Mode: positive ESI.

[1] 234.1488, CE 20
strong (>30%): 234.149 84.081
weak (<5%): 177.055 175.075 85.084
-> Composition C14H20NO2+; not identified further. Confidence 0.99.
Peak formulas, by exact mass: 84.081: C5H10N+ (loss of C9H10O2) | 234.149: C14H20NO2+ (precursor)

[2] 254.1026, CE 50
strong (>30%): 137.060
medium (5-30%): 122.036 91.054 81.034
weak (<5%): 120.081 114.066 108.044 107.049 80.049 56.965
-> Composition C12H16NO5+; not identified further. Confidence 1.00.
Peak formulas, by exact mass: 80.049: C5H6N+ (loss of C7H10O5) | 81.034: C5H5O+ (loss of C7H11NO4) | 91.054: C7H7+ (loss of C5H9NO5) | 108.044: C6H6NO+ (loss of C6H10O4) | 137.060: C8H9O2+ (loss of C4H7NO3)

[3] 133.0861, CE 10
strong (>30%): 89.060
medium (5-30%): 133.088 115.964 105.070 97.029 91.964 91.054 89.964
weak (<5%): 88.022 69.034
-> Composition C6H13O3+; not identified further. Possibly formed in the source. Confidence 0.99.
Peak formulas, by exact mass: 89.060: C4H9O2+ (loss of C2H4O)

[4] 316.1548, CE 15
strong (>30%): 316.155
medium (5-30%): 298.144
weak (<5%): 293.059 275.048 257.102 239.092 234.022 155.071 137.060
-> C18H22NO4+; most likely C18H21NO4 as [M+H]+. No structure assigned. Confidence 0.95.
Peak formulas, by exact mass: 298.144: C18H20NO3+ (loss of H2O) | 316.155: C18H22NO4+ (precursor)
Chance of each structure for C18H21NO4 [M+H]+: 0.45 oxycodone, COc1ccc2c3c1OC1C(=O)CCC4(O)C(C2)N(C)CCC314 | 0.55 other

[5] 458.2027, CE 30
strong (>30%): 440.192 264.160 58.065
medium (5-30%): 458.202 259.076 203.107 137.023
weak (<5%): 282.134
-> Ion formula probably C21H32NO10+. Confidence 0.57.
Peak formulas, by exact mass: 58.065: C3H8N+ | 137.023: C7H5O3+ | 203.107: C13H15O2+ | 264.160: C15H22NO3+ (loss of C6H10O7) | 440.192: C21H30NO9+ (loss of H2O) | 458.202: C21H32NO10+ (precursor)

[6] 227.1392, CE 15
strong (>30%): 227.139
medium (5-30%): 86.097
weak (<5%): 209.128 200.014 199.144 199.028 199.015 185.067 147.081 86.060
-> Composition C11H19N2O3+; not identified further. Confidence 1.00.
Peak formulas, by exact mass: 86.060: C4H8NO+ (loss of C7H11NO2) | 86.097: C5H12N+ (loss of C6H7NO3) | 147.081: C10H11O+ (loss of CH8N2O2) | 199.144: C10H19N2O2+ (loss of CO) | 209.128: C11H17N2O2+ (loss of H2O) | 227.139: C11H19N2O3+ (precursor)

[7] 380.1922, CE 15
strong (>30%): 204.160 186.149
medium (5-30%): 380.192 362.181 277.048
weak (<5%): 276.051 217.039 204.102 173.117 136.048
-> C16H30NO9+; most likely C16H29NO9 as [M+H]+. No structure assigned. Confidence 0.94.
Peak formulas, by exact mass: 173.117: C9H17O3+ | 186.149: C10H20NO2+ (loss of C6H10O7) | 204.160: C10H22NO3+ (loss of C6H8O6) | 362.181: C16H28NO8+ (loss of H2O) | 380.192: C16H30NO9+ (precursor)

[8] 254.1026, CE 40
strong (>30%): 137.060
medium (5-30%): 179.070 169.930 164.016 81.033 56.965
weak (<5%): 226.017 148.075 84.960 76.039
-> Composition C12H16NO5+; not identified further. Confidence 1.00.
Peak formulas, by exact mass: 76.039: C2H6NO2+ (loss of C10H10O3) | 81.033: C5H5O+ (loss of C7H11NO4) | 137.060: C8H9O2+ (loss of C4H7NO3) | 179.070: C10H11O3+ (loss of C2H5NO2)

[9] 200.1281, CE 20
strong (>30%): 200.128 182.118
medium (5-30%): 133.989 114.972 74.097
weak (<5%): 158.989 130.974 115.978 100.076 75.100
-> Composition C10H18NO3+; not identified further. Confidence 0.97.
Peak formulas, by exact mass: 74.097: C4H12N+ (loss of C6H6O3) | 100.076: C5H10NO+ (loss of C5H8O2) | 182.118: C10H16NO2+ (loss of H2O) | 200.128: C10H18NO3+ (precursor)

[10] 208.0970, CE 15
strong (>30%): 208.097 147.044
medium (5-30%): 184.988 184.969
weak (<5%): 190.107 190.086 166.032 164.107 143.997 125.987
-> Composition C11H14NO3+; not identified further. Possibly formed in the source. Confidence 0.95.
Peak formulas, by exact mass: 147.044: C9H7O2+ (loss of C2H7NO) | 208.097: C11H14NO3+ (precursor)

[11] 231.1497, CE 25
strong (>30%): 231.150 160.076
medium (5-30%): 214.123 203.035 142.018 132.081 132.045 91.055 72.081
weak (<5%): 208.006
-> Composition C14H19N2O+; not identified further. Confidence 0.97.
Peak formulas, by exact mass: 72.081: C4H10N+ (loss of C10H9NO) | 91.055: C7H7+ (loss of C7H12N2O) | 132.045: C8H6NO+ (loss of C6H13N) | 132.081: C9H10N+ (loss of C5H9NO) | 160.076: C10H10NO+ (loss of C4H9N) | 214.123: C14H16NO+ (loss of NH3) | 231.150: C14H19N2O+ (precursor)

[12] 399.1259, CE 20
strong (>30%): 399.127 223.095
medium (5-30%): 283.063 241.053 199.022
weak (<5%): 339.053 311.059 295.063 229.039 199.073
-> C16H24NaO10+; most likely C16H24O10 as [M+Na]+. No structure assigned. Confidence 0.91.
Peak formulas, by exact mass: 199.022: C6H8NaO6+ | 223.095: C10H16NaO4+ (loss of C6H8O6) | 283.063: C7H16NaO10+ (loss of C9H8) | 399.127: C16H24NaO10+ (precursor)

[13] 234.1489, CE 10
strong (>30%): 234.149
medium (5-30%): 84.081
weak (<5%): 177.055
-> Composition C14H20NO2+; not identified further. Confidence 0.99.
Peak formulas, by exact mass: 84.081: C5H10N+ (loss of C9H10O2) | 234.149: C14H20NO2+ (precursor)

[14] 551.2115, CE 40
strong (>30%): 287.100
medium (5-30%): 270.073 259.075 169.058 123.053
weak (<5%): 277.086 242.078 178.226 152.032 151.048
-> Composition C26H32N4NaO8+; not identified further. Class: Carboxylic acids and derivatives. Confidence 0.99.
Peak formulas, by exact mass: 123.053: C4H8N2NaO+ | 169.058: C5H10N2NaO3+ | 259.075: C18H11O2+ | 287.100: C13H16N2NaO4+

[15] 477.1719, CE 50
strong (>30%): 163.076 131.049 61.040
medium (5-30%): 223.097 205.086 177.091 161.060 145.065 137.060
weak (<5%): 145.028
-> Formula only (level 4): ion C19H29N2O12+; adduct uncertain.
Peak formulas, by exact mass: 131.049: C9H7O+ | 137.060: C8H9O2+ | 145.065: C10H9O+ | 161.060: C10H9O2+ | 163.076: C10H11O2+ | 177.091: C11H13O2+ | 205.086: C12H13O3+ | 223.097: C12H15O4+

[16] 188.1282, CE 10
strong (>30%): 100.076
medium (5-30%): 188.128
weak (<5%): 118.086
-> C9H18NO3+; most likely C9H17NO3 as [M+H]+. No structure assigned. Confidence 0.97.
Peak formulas, by exact mass: 100.076: C5H10NO+ (loss of C4H8O2) | 188.128: C9H18NO3+ (precursor)

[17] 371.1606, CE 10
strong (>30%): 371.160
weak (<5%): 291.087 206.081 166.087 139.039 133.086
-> Composition C20H23N2O5+; not identified further. Confidence 0.92.
Peak formulas, by exact mass: 139.039: C7H7O3+ | 166.087: C9H12NO2+ | 206.081: C11H12NO3+ (loss of C9H11NO2) | 371.160: C20H23N2O5+ (precursor)

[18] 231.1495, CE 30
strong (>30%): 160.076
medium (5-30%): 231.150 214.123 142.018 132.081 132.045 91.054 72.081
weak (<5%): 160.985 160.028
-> Composition C14H19N2O+; not identified further. Confidence 0.97.
Peak formulas, by exact mass: 72.081: C4H10N+ (loss of C10H9NO) | 91.054: C7H7+ (loss of C7H12N2O) | 132.045: C8H6NO+ (loss of C6H13N) | 132.081: C9H10N+ (loss of C5H9NO) | 160.076: C10H10NO+ (loss of C4H9N) | 214.123: C14H16NO+ (loss of NH3) | 231.150: C14H19N2O+ (precursor)

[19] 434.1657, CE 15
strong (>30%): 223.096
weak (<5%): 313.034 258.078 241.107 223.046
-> C18H28NO11+; most likely C18H24O11 as [M+NH4]+. No structure assigned. Confidence 0.96.
Peak formulas, by exact mass: 223.096: C12H15O4+ | 241.107: C12H17O5+ (loss of C6H11NO6)

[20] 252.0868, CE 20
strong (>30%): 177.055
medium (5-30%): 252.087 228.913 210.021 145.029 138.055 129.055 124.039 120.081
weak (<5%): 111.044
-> Composition C12H14NO5+; not identified further. Confidence 1.00.
Peak formulas, by exact mass: 111.044: C6H7O2+ (loss of C6H7NO3) | 120.081: C8H10N+ (loss of C4H4O5) | 124.039: C6H6NO2+ (loss of C6H8O3) | 129.055: C6H9O3+ (loss of C6H5NO2) | 138.055: C7H8NO2+ (loss of C5H6O3) | 145.029: C9H5O2+ (loss of C3H9NO3) | 177.055: C10H9O3+ (loss of C2H5NO2) | 252.087: C12H14NO5+ (precursor)

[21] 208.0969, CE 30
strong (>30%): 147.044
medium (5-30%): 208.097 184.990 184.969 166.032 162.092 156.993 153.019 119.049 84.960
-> Composition C11H14NO3+; not identified further. Possibly formed in the source. Confidence 0.99.
Peak formulas, by exact mass: 119.049: C8H7O+ (loss of C3H7NO2) | 147.044: C9H7O2+ (loss of C2H7NO) | 162.092: C10H12NO+ (loss of CH2O2) | 208.097: C11H14NO3+ (precursor)

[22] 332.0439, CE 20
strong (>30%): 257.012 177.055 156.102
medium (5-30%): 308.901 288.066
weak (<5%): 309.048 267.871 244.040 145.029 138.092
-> Composition C12H14NO8S+; not identified further. Confidence 1.00.
Peak formulas, by exact mass: 177.055: C10H9O3+ (loss of C2H5NO5S) | 257.012: C10H9O6S+ (loss of C2H5NO2)

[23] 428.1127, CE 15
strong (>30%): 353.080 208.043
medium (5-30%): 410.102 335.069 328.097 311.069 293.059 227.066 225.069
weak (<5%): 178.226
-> C17H22N3O8S+; most likely C17H21N3O8S as [M+H]+. No structure assigned. Confidence 0.95.
Peak formulas, by exact mass: 208.043: C10H10NO2S+ | 225.069: C10H13N2O2S+ | 227.066: C9H11N2O5+ | 293.059: C13H13N2O4S+ (loss of C4H9NO4) | 311.069: C13H15N2O5S+ (loss of C4H7NO3) | 328.097: C13H18N3O5S+ (loss of C4H4O3) | 335.069: C15H15N2O5S+ (loss of C2H7NO3) | 353.080: C15H17N2O6S+ (loss of C2H5NO2) | 410.102: C17H20N3O7S+ (loss of H2O)
Chance of each structure for C17H21N3O8S [M+H]+: 0.17 CC(=O)Nc1ccc(O)c(SCC(NC(=O)CCC(=O)O)C(=O)NCC(=O)O)c1 (in silico) | 0.83 other

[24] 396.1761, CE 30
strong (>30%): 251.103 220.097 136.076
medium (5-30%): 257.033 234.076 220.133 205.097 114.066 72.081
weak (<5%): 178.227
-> C18H26N3O7+; most likely C18H25N3O7 as [M+H]+. No structure assigned. Confidence 0.95.
Peak formulas, by exact mass: 72.081: C4H10N+ | 114.066: C4H8N3O+ | 136.076: C8H10NO+ | 205.097: C11H13N2O2+ (loss of C7H13NO5) | 220.097: C12H14NO3+ (loss of C6H12N2O4) | 220.133: C13H18NO2+ (loss of C5H8N2O5) | 234.076: C12H12NO4+ (loss of C6H14N2O3) | 251.103: C12H15N2O4+ (loss of C6H11NO3)
Chance of each structure for C18H25N3O7 [M+H]+: 0.52 Asp-Tyr-Val, CC(C)C(NC(=O)C(Cc1ccc(O)cc1)NC(=O)C(N)CC(=O)O)C(=O)O | 0.48 other

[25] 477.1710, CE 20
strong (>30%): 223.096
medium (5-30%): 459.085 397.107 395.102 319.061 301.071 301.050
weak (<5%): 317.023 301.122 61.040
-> Best formula C23H26ClFN4O4 as [M+H]+; not identified further.
Peak formulas, by exact mass: 301.071: C11H14ClN4O4+ (loss of C12H13F)

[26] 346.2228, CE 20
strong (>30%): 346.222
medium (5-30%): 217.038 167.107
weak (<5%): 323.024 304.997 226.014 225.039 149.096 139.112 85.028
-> acylcarnitine; CAR 10:1;O2; C17H31NO6; [M+H]+.
Peak formulas, by exact mass: 85.028: C4H5O2+ | 139.112: C9H15O+ | 149.096: C10H13O+ (loss of C7H19NO5) | 167.107: C10H15O2+ (loss of C7H17NO4) | 346.222: C17H32NO6+ (precursor)

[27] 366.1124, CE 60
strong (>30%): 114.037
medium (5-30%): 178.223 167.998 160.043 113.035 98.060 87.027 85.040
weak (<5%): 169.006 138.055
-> C16H19N3O5S, [M+H]+: Amoxicillin or an isomer (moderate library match). CC1(C)SC2C(NC(=O)C(N)c3ccc(O)cc3)C(=O)N2C1C(=O)O.
Peak formulas, by exact mass: 85.040: C3H5N2O+ | 87.027: C4H7S+ | 113.035: C4H5N2O2+ | 114.037: C5H8NS+ | 160.043: C6H10NO2S+

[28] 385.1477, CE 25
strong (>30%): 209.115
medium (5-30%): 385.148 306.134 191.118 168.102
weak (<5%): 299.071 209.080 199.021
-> C16H26NaO9+; most likely C16H26O9 as [M+Na]+. No structure assigned. Confidence 0.95.
Peak formulas, by exact mass: 209.115: C10H18NaO3+ (loss of C6H8O6) | 385.148: C16H26NaO9+ (precursor)

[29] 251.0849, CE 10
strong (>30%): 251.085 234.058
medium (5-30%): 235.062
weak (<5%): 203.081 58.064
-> Composition C12H15N2O2S+; not identified further. Confidence 0.97.
Peak formulas, by exact mass: 234.058: C12H12NO2S+ (loss of NH3) | 251.085: C12H15N2O2S+ (precursor)

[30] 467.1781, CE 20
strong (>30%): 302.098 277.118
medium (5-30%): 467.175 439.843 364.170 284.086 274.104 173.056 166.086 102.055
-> C20H27N4O9+; most likely C20H26N4O9 as [M+H]+. No structure assigned. Confidence 0.91.
Peak formulas, by exact mass: 102.055: C4H8NO2+ | 166.086: C9H12NO2+ | 173.056: C6H9N2O4+ | 274.104: C10H16N3O6+ (loss of C10H11NO3) | 277.118: C14H17N2O4+ (loss of C6H10N2O5) | 302.098: C11H16N3O7+ (loss of C9H11NO2) | 467.175: C20H27N4O9+ (precursor)

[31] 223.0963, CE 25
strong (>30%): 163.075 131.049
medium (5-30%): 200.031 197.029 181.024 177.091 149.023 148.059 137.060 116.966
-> C12H15O4+; most likely C12H14O4 as [M+H]+. No structure assigned. Confidence 0.97.
Peak formulas, by exact mass: 131.049: C9H7O+ (loss of C3H8O3) | 137.060: C8H9O2+ (loss of C4H6O2) | 149.023: C8H5O3+ (loss of C4H10O) | 163.075: C10H11O2+ (loss of C2H4O2) | 177.091: C11H13O2+ (loss of CH2O2)
Chance of each structure for C12H14O4 [M+H]+: 0.10 coniferyl acetate, COc1cc(C=CCOC(C)=O)ccc1O | 0.90 other

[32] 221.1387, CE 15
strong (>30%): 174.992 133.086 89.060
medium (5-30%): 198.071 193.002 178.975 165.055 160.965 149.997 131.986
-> C10H21O5+; most likely C10H20O5 as [M+H]+. No structure assigned. Confidence 0.94.
Peak formulas, by exact mass: 89.060: C4H9O2+ (loss of C6H12O3) | 133.086: C6H13O3+ (loss of C4H8O2)
Chance of each structure: 0.50 15-Crown-5, C1COCCOCCOCCOCCO1 as [M+H]+ | 0.14 pentaethylene glycol, OCCOCCOCCOCCOCCO as [M+H-H2O]+ | 0.36 other

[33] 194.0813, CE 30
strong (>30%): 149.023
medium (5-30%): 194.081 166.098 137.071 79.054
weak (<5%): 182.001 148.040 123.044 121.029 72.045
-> Composition C10H12NO3+; not identified further. Confidence 1.00.
Peak formulas, by exact mass: 79.054: C6H7+ (loss of C4H5NO3) | 123.044: C7H7O2+ (loss of C3H5NO) | 149.023: C8H5O3+ (loss of C2H7N) | 194.081: C10H12NO3+ (precursor)

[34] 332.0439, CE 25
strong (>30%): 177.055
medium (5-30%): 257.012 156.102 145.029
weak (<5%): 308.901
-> Composition C12H14NO8S+; not identified further. Confidence 1.00.
Peak formulas, by exact mass: 145.029: C9H5O2+ (loss of C3H9NO6S) | 177.055: C10H9O3+ (loss of C2H5NO5S) | 257.012: C10H9O6S+ (loss of C2H5NO2)

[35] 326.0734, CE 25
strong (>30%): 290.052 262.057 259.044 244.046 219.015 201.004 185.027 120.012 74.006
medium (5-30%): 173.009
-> C11H20NO6S2+; most likely C11H19NO6S2 as [M+H]+. No structure assigned. Confidence 0.98.
Peak formulas, by exact mass: 74.006: C2H4NS+ | 120.012: C3H6NO2S+ | 173.009: C7H9OS2+ (loss of C4H11NO5) | 185.027: C8H9O3S+ (loss of C3H11NO3S) | 201.004: C8H9O2S2+ (loss of C3H11NO4) | 219.015: C8H11O3S2+ (loss of C3H9NO3) | 244.046: C10H14NO2S2+ (loss of CH6O4) | 262.057: C10H16NO3S2+ (loss of CH2O2 + H2O) | 290.052: C11H16NO4S2+ (loss of 2 H2O)

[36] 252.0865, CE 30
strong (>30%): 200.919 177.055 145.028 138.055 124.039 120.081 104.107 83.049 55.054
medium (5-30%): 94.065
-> C12H14NO5+; most likely C12H13NO5 as [M+H]+. No structure assigned. Confidence 0.95.
Peak formulas, by exact mass: 55.054: C4H7+ (loss of C8H7NO5) | 83.049: C5H7O+ (loss of C7H7NO4) | 94.065: C6H8N+ (loss of C6H6O5) | 120.081: C8H10N+ (loss of C4H4O5) | 124.039: C6H6NO2+ (loss of C6H8O3) | 138.055: C7H8NO2+ (loss of C5H6O3) | 145.028: C9H5O2+ (loss of C3H9NO3) | 177.055: C10H9O3+ (loss of C2H5NO2)
Chance of each structure for C12H13NO5 [M+H]+: 0.10 N-feruloylglycine, COc1cc(C=CC(=O)NCC(=O)O)ccc1O | 0.90 other

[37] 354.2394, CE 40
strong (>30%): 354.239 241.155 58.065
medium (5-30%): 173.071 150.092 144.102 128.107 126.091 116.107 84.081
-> C18H32N3O4+; most likely C18H31N3O4 as [M+H]+. No structure assigned. Confidence 0.79.
Peak formulas, by exact mass: 58.065: C3H8N+ | 84.081: C5H10N+ | 116.107: C6H14NO+ | 126.091: C7H12NO+ | 128.107: C7H14NO+ | 144.102: C7H14NO2+ | 150.092: C9H12NO+ | 173.071: C10H9N2O+ (loss of C8H23NO3) | 241.155: C12H21N2O3+ (loss of C6H11NO) | 354.239: C18H32N3O4+ (precursor)

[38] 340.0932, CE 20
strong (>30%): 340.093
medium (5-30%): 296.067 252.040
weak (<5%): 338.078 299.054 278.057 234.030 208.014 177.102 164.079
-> C17H14N3O5+; most likely C17H13N3O5 as [M+H]+. No structure assigned. Confidence 0.70.
Peak formulas, by exact mass: 278.057: C15H8N3O3+ (loss of C2H6O2) | 296.067: C15H10N3O4+ (loss of C2H4O) | 299.054: C14H9N3O5+• | 340.093: C17H14N3O5+ (precursor)

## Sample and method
Species named by the depositors: Homo sapiens
Project: Recurrent unidentified spectra of human urine (consensus spectra)
